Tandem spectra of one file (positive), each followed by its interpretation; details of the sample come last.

{"title": "S1", "precursor_mz": 214.1075, "z": "1+", "Mz": [57.0702,67.0544,69.0700,81.0699,85.0648,86.0964,93.0699,95.0855,102.0186,129.0912,149.1325,154.0863,161.1326,172.0969,173.1000,196.0964,214.1075], "h": [9.3,3.4,3.9,6.4,6.8,6.6,2.8,6.1,2.4,2.4,2.0,2.6,2.9,100.0,4.8,2.5,22.8], "annotation": ["C4H9+","","","C6H9+","C5H9O+","C5H12N+","","C7H11+","","","","","","C8H14NO3+ loss of C2H2O","","","C10H16NO4+ (precursor)"]}
ID: Composition C10H16NO4+; not identified further. Confidence 1.00. Elutes at 277 s.

{"title": "S2", "precursor_mz": 223.0966, "z": "1+", "Mz": [57.0338,75.0441,107.0492,111.0441,119.0492,131.0857,135.0441,145.0649,147.0441,149.0598,150.0631,159.0805,159.9692,161.0597,163.0755,181.0860,181.1222,183.1016,187.0755,205.0860,206.0895,223.0961], "h": [4.3,10.8,5.1,3.6,3.9,3.8,20.9,14.1,9.5,87.6,7.3,13.5,3.3,4.1,5.4,9.7,8.4,8.9,31.9,100.0,7.3,17.3], "annotation": ["C3H5O+","C3H7O2+","C7H7O+","","","","C8H7O2+ loss of C4H8O2","C10H9O+ loss of C2H6O3","C9H7O2+ loss of C3H8O2","C9H9O2+ loss of C3H6O2","","C11H11O+ loss of CH2O2 + H2O","","C10H9O2+ loss of C2H6O2","C10H11O2+ loss of C2H4O2","C10H13O3+ loss of C2H2O","","","C12H11O2+ loss of 2 H2O","C12H13O3+ loss of H2O","","C12H15O4+ (precursor)"]}
ID: Composition C12H15O4+; not identified further. Confidence 1.00. Elutes at 279 s.

{"title": "S3", "precursor_mz": 265.1072, "z": "1+", "Mz": [81.0699,83.0492,99.0442,131.0856,135.0441,139.0391,140.0424,143.0858,159.0804,161.0598,163.1119,168.0782,177.0911,187.0754,188.0831,191.1068,203.1067,204.1102,219.1015,247.0965,247.1691,265.1072], "h": [3.5,21.2,3.6,5.6,10.2,86.2,3.8,3.3,7.7,3.3,3.6,29.9,6.0,5.7,6.2,10.4,100.0,8.6,10.3,36.2,12.3,81.4], "annotation": ["","C5H7O+","","C10H11+","C8H7O2+","C7H7O3+","","","C11H11O+","","","C9H12O3+•","C11H13O2+ loss of C3H4O3","C12H11O2+ loss of C2H6O3","","C12H15O2+ loss of C2H2O3","C13H15O2+ loss of CH2O3","","C13H15O3+ loss of CH2O2","C14H15O4+ loss of H2O","","C14H17O5+ (precursor)"]}
ID: C14H17O5+; most likely C14H16O5 as [M+H]+. No structure assigned. Confidence 0.98. Elutes at 279 s.
Possible structures for C14H16O5 [M+H]+ (probability): Infectopyrone, COc1cc(C(C)=CC(C)=CC(=O)O)oc(=O)c1C: 24%; COc1cc(C(C)C2OC(=O)C=C2C)oc(=O)c1C: 9%; not listed: 67%

{"title": "S4", "precursor_mz": 184.0971, "z": "1+", "Mz": [72.0808,81.0699,83.0492,93.0699,97.0648,111.0441,119.0856,121.0649,121.1012,123.0441,125.0597,129.0385,139.0754,141.0548,142.0496,142.0863,147.0805,157.0860,165.0911,166.0853,167.0703,184.0962], "h": [4.2,5.2,3.7,3.7,4.5,7.6,4.3,4.0,4.3,10.7,29.3,4.1,39.6,26.2,3.6,4.0,4.3,5.3,9.9,9.4,22.7,100.0], "annotation": ["C4H10N+","C6H9+","C5H7O+","C7H9+ loss of C2H5NO3","C6H9O+ loss of C3H5NO2","C6H7O2+ loss of C3H7NO","","C8H9O+ loss of CH5NO2","","C7H7O2+ loss of C2H7NO","C7H9O2+ loss of C2H5NO","","C8H11O2+ loss of CH3NO","C7H9O3+ loss of C2H5N","C6H8NO3+ loss of C3H6","C7H12NO2+ loss of C2H2O","","C8H13O3+ loss of HCN","","","C9H11O3+ loss of NH3","C9H14NO3+ (precursor)"]}
ID: C9H14NO3+; most likely C9H13NO3 as [M+H]+. No structure assigned. Confidence 0.91. Elutes at 280 s.
Possible structures for C9H13NO3 [M+H]+ (probability): 3-Aipta, CC(=O)C1=C(O)C(C(C)C)NC1=O: 20%; not listed: 80%

{"title": "S5", "precursor_mz": 183.1017, "z": "1+", "Mz": [67.0534,83.0491,93.0699,95.0492,95.0856,109.1012,111.0441,113.9637,119.0856,123.0440,123.0804,125.0598,131.9744,137.0962,139.0755,141.0546,142.0584,147.0805,165.0910,166.0871,167.0703,183.1016], "h": [2.3,2.2,2.6,3.2,2.4,2.5,6.5,6.0,2.9,16.3,2.9,11.1,2.4,3.1,13.9,85.2,3.8,2.6,18.0,3.0,8.1,100.0], "annotation": ["","","","","","","C6H7O2+ loss of C4H8O","","","C7H7O2+ loss of C3H8O","","C7H9O2+ loss of C3H6O","","","C8H11O2+ loss of C2H4O","C7H9O3+ loss of C3H6","","","C10H13O2+ loss of H2O","","C9H11O3+ loss of CH4","C10H15O3+ (precursor)"]}
ID: C10H15O3+; most likely C10H14O3 as [M+H]+. No structure assigned. Confidence 0.92. Elutes at 281 s.

{"title": "S6", "precursor_mz": 229.0860, "z": "1+", "Mz": [159.0804,173.0830,187.0754,188.0788,229.0859], "h": [21.7,2.1,100.0,7.8,39.4], "annotation": ["C11H11O+ loss of C3H2O2","","C12H11O2+ loss of C2H2O","","C14H13O3+ (precursor)"]}
ID: Composition C14H13O3+; not identified further. Confidence 1.00. Elutes at 282 s.

{"title": "S7", "precursor_mz": 523.2904, "z": "1+", "Mz": [81.0699,95.0856,107.0856,109.1013,119.0856,121.1012,131.0856,133.1012,145.1011,149.0597,149.0962,159.0807,159.1169,161.0962,177.0893,187.0754,219.1744,229.1588,451.2479,469.2583,487.2700,523.2899], "h": [46.9,64.3,79.5,57.9,42.6,46.9,53.8,71.4,42.9,40.2,77.4,66.8,39.8,68.9,41.7,45.6,80.0,100.0,41.6,58.7,79.5,89.3], "annotation": ["C6H9+","C7H11+","C8H11+","C8H13+","C9H11+","C9H13+","C10H11+","C10H13+","C11H13+","C9H9O2+","C10H13O+","C11H11O+","C12H15+","C11H13O+","","C12H11O2+","C15H23O+","C16H21O+","C28H35O5+ loss of H8O4","C28H37O6+ loss of 3 H2O","C28H39O7+ loss of 2 H2O","C28H43O9+ (precursor)"]}
ID: Composition C28H43O9+; not identified further. Confidence 0.98. Elutes at 284 s.

{"title": "S8", "precursor_mz": 187.0754, "z": "1+", "Mz": [55.0182,57.0702,85.0285,88.0216,102.0551,102.0915,115.0540,123.0805,131.0856,141.0699,144.0571,145.0649,159.0805,160.0843,169.0648,169.0766,187.0754], "h": [1.1,2.6,1.3,1.0,2.2,2.3,1.0,1.0,8.9,4.6,5.3,10.4,46.7,3.4,4.1,1.4,100.0], "annotation": ["","","","","","","","","C10H11+ loss of C2O2","C11H9+ loss of CH2O2","C10H8O+•","C10H9O+ loss of C2H2O","C11H11O+ loss of CO","","C12H9O+ loss of H2O","","C12H11O2+ (precursor)"]}
ID: Composition C12H11O2+; not identified further. May be an in-source fragment. Confidence 1.00. May be an in-source fragment of S7. Elutes at 287 s.

{"title": "S9", "precursor_mz": 225.1121, "z": "1+", "Mz": [105.0700,113.0597,123.0441,125.0598,133.0649,135.0441,136.0475,139.0754,143.0857,145.0648,147.0805,150.0632,161.0961,165.0910,167.0703,171.0804,183.1017,184.0966,189.0912,206.0896,207.1020,225.1115], "h": [2.5,11.8,15.6,3.3,34.4,100.0,5.6,8.3,3.9,12.7,5.9,3.4,17.2,6.5,4.6,17.1,10.3,33.9,11.7,4.9,14.3,30.0], "annotation": ["","C6H9O2+","C7H7O2+","","C9H9O+ loss of C3H8O3","C8H7O2+ loss of C4H10O2","","C8H11O2+ loss of C4H6O2","","C10H9O+ loss of C2H8O3","C10H11O+ loss of C2H6O3","","C11H13O+ loss of CH2O2 + H2O","C10H13O2+ loss of C2H4O2","C9H11O3+ loss of C3H6O","C12H11O+ loss of 3 H2O","C10H15O3+ loss of C2H2O","","C12H13O2+ loss of 2 H2O","","C12H15O3+ loss of H2O","C12H17O4+ (precursor)"]}
ID: Composition C12H17O4+; not identified further. Confidence 1.00. Elutes at 290 s.

{"title": "S10", "precursor_mz": 265.1072, "z": "1+", "Mz": [59.0494,81.0699,83.0491,95.0855,99.0441,135.0441,139.0390,159.0803,168.0780,177.0909,187.0755,188.0829,191.1065,203.1067,204.1101,219.1012,223.0755,229.1587,234.1488,246.0916,247.0962,265.1078], "h": [14.6,5.9,18.6,5.8,6.2,9.9,81.1,6.9,44.2,6.0,7.8,6.1,9.7,100.0,7.7,10.2,19.8,18.9,18.8,7.7,35.3,82.9], "annotation": ["C3H7O+","C6H9+","C5H7O+","C7H11+","C5H7O2+","C8H7O2+","C7H7O3+","C11H11O+","C9H12O3+•","C11H13O2+ loss of C3H4O3","C12H11O2+ loss of C2H6O3","","C12H15O2+ loss of C2H2O3","C13H15O2+ loss of CH2O3","","C13H15O3+ loss of CH2O2","","","","","C14H15O4+ loss of H2O","C14H17O5+ (precursor)"]}
ID: C14H17O5+; most likely C14H16O5 as [M+H]+. No structure assigned. Confidence 0.94. Elutes at 292 s.
Possible structures for C14H16O5 [M+H]+ (probability): COc1cc(C(C)C2OC(=O)C=C2C)oc(=O)c1C: 30%; not listed: 70%

{"title": "S11", "precursor_mz": 402.1909, "z": "1+", "Mz": [86.0965,147.0441,149.0598,156.1019,168.1019,169.0648,182.1175,183.0805,187.0754,194.1176,196.1333,205.0860,211.0754,212.1282,247.0966,247.1668,254.1388,268.0964,324.1593,325.1638,342.1698,343.1731], "h": [18.5,82.0,35.1,11.4,12.6,9.0,7.9,8.8,46.4,100.0,13.7,21.8,43.4,15.0,12.3,15.8,20.3,10.0,76.6,9.2,84.3,13.2], "annotation": ["C5H12N+","C9H7O2+","C9H9O2+","C8H14NO2+","C9H14NO2+","C12H9O+","C10H16NO2+","C13H11O+","C12H11O2+","C11H16NO2+","C11H18NO2+","C12H13O3+","C14H11O2+","C11H18NO3+","C14H15O4+","","C13H20NO4+","C16H14NO3+","C20H22NO3+ loss of C2H6O3","","C20H24NO4+ loss of C2H4O2",""]}
ID: Composition C22H28NO6+; not identified further. Confidence 0.96. Elutes at 292 s.

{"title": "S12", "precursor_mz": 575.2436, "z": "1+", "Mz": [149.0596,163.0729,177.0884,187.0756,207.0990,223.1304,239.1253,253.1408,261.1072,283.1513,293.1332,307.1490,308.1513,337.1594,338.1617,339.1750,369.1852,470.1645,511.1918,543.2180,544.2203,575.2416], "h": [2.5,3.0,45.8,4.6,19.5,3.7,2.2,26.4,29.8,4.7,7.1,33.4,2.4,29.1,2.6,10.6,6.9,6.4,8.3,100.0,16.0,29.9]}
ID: Not annotated. Elutes at 295 s.

{"title": "S13", "precursor_mz": 373.1434, "z": "1+", "Mz": [159.0803,171.0805,173.0597,175.0754,187.0754,199.0754,225.0910,300.0779,301.0850,312.1138,313.1216,315.1014,316.1059,327.1375,329.1167,330.1242,331.1277,337.1215,340.1091,355.1326,356.1360,373.1432], "h": [5.1,3.3,4.6,4.3,41.6,18.5,4.6,9.9,4.4,4.6,9.4,36.7,7.1,16.2,12.7,11.8,9.7,4.9,12.6,42.0,6.7,100.0], "annotation": ["C11H11O+","C12H11O+","C11H9O2+","C11H11O2+","C12H11O2+","C13H11O2+","C15H13O2+","C20H12O3+•","","C22H16O2+•","C22H17O2+ loss of C2H4O2","C21H15O3+ loss of C3H6O","","C23H19O2+ loss of CH2O2","C22H17O3+ loss of C2H4O","C22H18O3+•","","C24H17O2+ loss of 2 H2O","C23H16O3+•","C24H19O3+ loss of H2O","","C24H21O4+ (precursor)"]}
ID: Composition C24H21O4+; not identified further. Confidence 0.95. Elutes at 296 s.

{"title": "S14", "precursor_mz": 381.1331, "z": "1+", "Mz": [131.0492,133.0649,135.0441,145.0648,147.0441,149.0598,161.0597,173.0598,186.0914,187.0755,203.0704,217.0860,225.0911,233.0805,275.1068,285.0909,303.1015,321.1121,335.1276,345.1121,363.1229,381.1331], "h": [30.7,20.8,20.6,17.9,100.0,75.9,27.2,44.6,35.7,24.2,19.7,42.7,17.6,16.5,22.5,15.4,18.7,34.5,19.5,37.5,79.8,98.3], "annotation": ["C9H7O+","C9H9O+","C8H7O2+","C10H9O+","C9H7O2+","C9H9O2+","C10H9O2+","C11H9O2+","","C12H11O2+","C12H11O3+","C13H13O3+","C15H13O2+","C13H13O4+","C19H15O2+","C20H13O2+ loss of C2H8O4","C20H15O3+ loss of C2H6O3","C20H17O4+ loss of C2H4O2","C21H19O4+ loss of CH2O2","C22H17O4+ loss of 2 H2O","C22H19O5+ loss of H2O","C22H21O6+ (precursor)"]}
ID: Composition C22H21O6+; not identified further. Confidence 0.96. Elutes at 297 s.

{"title": "S15", "precursor_mz": 205.0860, "z": "1+", "Mz": [55.0182,107.0491,119.0492,131.0857,133.0648,135.0441,141.0699,144.0569,145.0648,146.0684,147.0441,153.0623,159.0804,160.0843,161.0597,163.0754,165.0908,169.0645,187.0754,188.0342,188.0790,205.0860], "h": [1.3,4.9,3.4,6.6,2.8,8.5,2.4,3.6,18.1,1.0,11.8,1.5,19.4,1.1,7.0,4.5,1.9,3.9,44.6,1.8,3.5,100.0], "annotation": ["C3H3O+","C7H7O+ loss of C5H6O2","C8H7O+ loss of C4H6O2","C10H11+ loss of C2H2O3","C9H9O+ loss of C3H4O2","C8H7O2+ loss of C4H6O","C11H9+ loss of CH2O2 + H2O","","C10H9O+ loss of C2H4O2","","C9H7O2+ loss of C3H6O","","C11H11O+ loss of CH2O2","","C10H9O2+ loss of C2H4O","C10H11O2+ loss of C2H2O","","C12H9O+ loss of 2 H2O","C12H11O2+ loss of H2O","","","C12H13O3+ (precursor)"]}
ID: Level 3: related to the [M+H-H2O]+ ion of 8-hydroxy-3-(4-oxopentyl)-3,4-dihydroisochromen-1-one, CC(=O)CCCC1Cc2cccc(O)c2C(=O)O1, with -C2H2 (-26.0157 Da). Ion formula C12H13O3+. The formula is firmer than the structure. Elutes at 298 s.

{"title": "S16", "precursor_mz": 235.0965, "z": "1+", "Mz": [107.0856,119.0855,121.1013,133.0649,135.0442,137.1325,161.0598,161.0961,174.0674,175.0754,175.1116,179.1065,185.0599,189.0911,189.1636,191.0703,194.1175,217.0858,217.1216,217.1576,218.0892,235.0961], "h": [6.5,6.7,6.7,7.0,13.5,10.9,20.3,21.8,10.2,30.4,10.7,6.7,14.4,35.8,8.1,31.3,7.6,100.0,7.5,8.1,6.9,85.7], "annotation": ["C8H11+","C9H11+","C9H13+","C9H9O+","C8H7O2+","","C10H9O2+ loss of C3H6O2","C11H13O+ loss of C2H2O3","C11H10O2+•","C11H11O2+ loss of C2H4O2","","C11H15O2+ loss of C2O2","C12H9O2+ loss of CH6O2","C12H13O2+ loss of CH2O2","","C11H11O3+ loss of C2H4O","","C13H13O3+ loss of H2O","","","","C13H15O4+ (precursor)"]}
ID: C13H15O4+; most likely C13H14O4 as [M+H]+. No structure assigned. Confidence 0.81. Elutes at 299 s.

{"title": "S17", "precursor_mz": 275.2007, "z": "1+", "Mz": [67.0543,81.0699,91.0542,93.0699,95.0855,105.0699,107.0855,109.1012,119.0855,121.1012,131.0856,133.1012,145.1012,147.1168,159.1168,161.1324,173.1325,215.1794,229.1587,239.1794,257.1899,275.2004], "h": [7.2,10.2,8.8,9.6,11.6,12.1,7.3,8.5,17.2,9.8,5.6,16.6,7.1,21.6,9.6,17.6,8.0,9.0,6.0,8.0,9.9,100.0], "annotation": ["C5H7+","C6H9+","C7H7+","C7H9+","C7H11+","C8H9+","C8H11+","C8H13+","C9H11+","C9H13+","C10H11+","C10H13+","C11H13+","C11H15+","C12H15+","C12H17+","C13H17+","C16H23+ loss of C2H4O2","C16H21O+ loss of C2H6O","C18H23+ loss of 2 H2O","C18H25O+ loss of H2O","C18H27O2+ (precursor)"]}
ID: Composition C18H27O2+; not identified further. Confidence 1.00. Elutes at 302 s.

{"title": "S18", "precursor_mz": 293.2113, "z": "1+", "Mz": [67.0543,79.0542,81.0699,91.0542,93.0699,95.0855,105.0699,107.0855,109.1012,119.0855,121.1012,123.1168,133.1012,147.1168,161.1324,163.1481,173.1325,239.1793,257.0808,257.1899,275.2005,293.2113], "h": [21.2,14.3,39.8,16.4,26.8,26.1,18.9,20.3,17.6,21.8,33.5,24.3,25.8,28.4,25.1,18.3,16.7,16.8,25.7,20.5,100.0,33.2], "annotation": ["C5H7+","C6H7+","C6H9+","C7H7+","C7H9+","C7H11+","C8H9+","C8H11+","C8H13+","C9H11+","C9H13+","C9H15+","C10H13+","C11H15+","C12H17+","C12H19+","C13H17+","C18H23+ loss of 3 H2O","","C18H25O+ loss of 2 H2O","C18H27O2+ loss of H2O","C18H29O3+ (precursor)"]}
ID: Composition C18H29O3+; not identified further. Confidence 0.99. Elutes at 302 s.

{"title": "S19", "precursor_mz": 265.1073, "z": "1+", "Mz": [83.0491,135.0441,139.0390,140.0424,143.0857,159.0802,168.0781,177.0910,188.0832,191.1068,203.1067,204.1100,219.1012,247.0965,265.1076], "h": [11.8,6.3,51.8,2.0,2.4,2.4,6.8,4.4,4.1,2.9,100.0,7.3,3.8,14.9,16.6], "annotation": ["C5H7O+","C8H7O2+","C7H7O3+","","","","","C11H13O2+ loss of C3H4O3","","","C13H15O2+ loss of CH2O3","","","C14H15O4+ loss of H2O","C14H17O5+ (precursor)"]}
ID: Composition C14H17O5+; not identified further. Confidence 1.00. Elutes at 303 s.

{"title": "S20", "precursor_mz": 184.0970, "z": "1+", "Mz": [55.0545,72.0808,81.0699,83.0492,93.0699,97.0649,111.0441,121.0648,121.1012,123.0441,125.0598,139.0754,141.0547,142.0496,142.0863,147.1168,157.0860,165.0910,166.0856,167.0703,167.1067,184.0964], "h": [3.1,3.2,4.0,3.3,3.5,4.2,5.7,3.7,3.9,7.3,27.6,37.2,3.9,4.1,4.0,3.1,5.2,5.8,9.0,23.0,3.3,100.0], "annotation": ["C4H7+","C4H10N+","C6H9+","C5H7O+","C7H9+ loss of C2H5NO3","C6H9O+ loss of C3H5NO2","C6H7O2+ loss of C3H7NO","C8H9O+ loss of CH5NO2","","C7H7O2+ loss of C2H7NO","C7H9O2+ loss of C2H5NO","C8H11O2+ loss of CH3NO","C7H9O3+ loss of C2H5N","C6H8NO3+ loss of C3H6","C7H12NO2+ loss of C2H2O","","C8H13O3+ loss of HCN","","C9H12NO2+ loss of H2O","C9H11O3+ loss of NH3","","C9H14NO3+ (precursor)"]}
ID: Composition C9H14NO3+; not identified further. Confidence 1.00. Elutes at 303 s.

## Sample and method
Species: Alternaria
Mass spectrometer: Q Exactive
Extract: ethyl acetate
Time: 3 weeks
Material: fungal culture extract
Method: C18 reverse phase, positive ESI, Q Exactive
Title: Chemical and Genetic Fungal Diversity
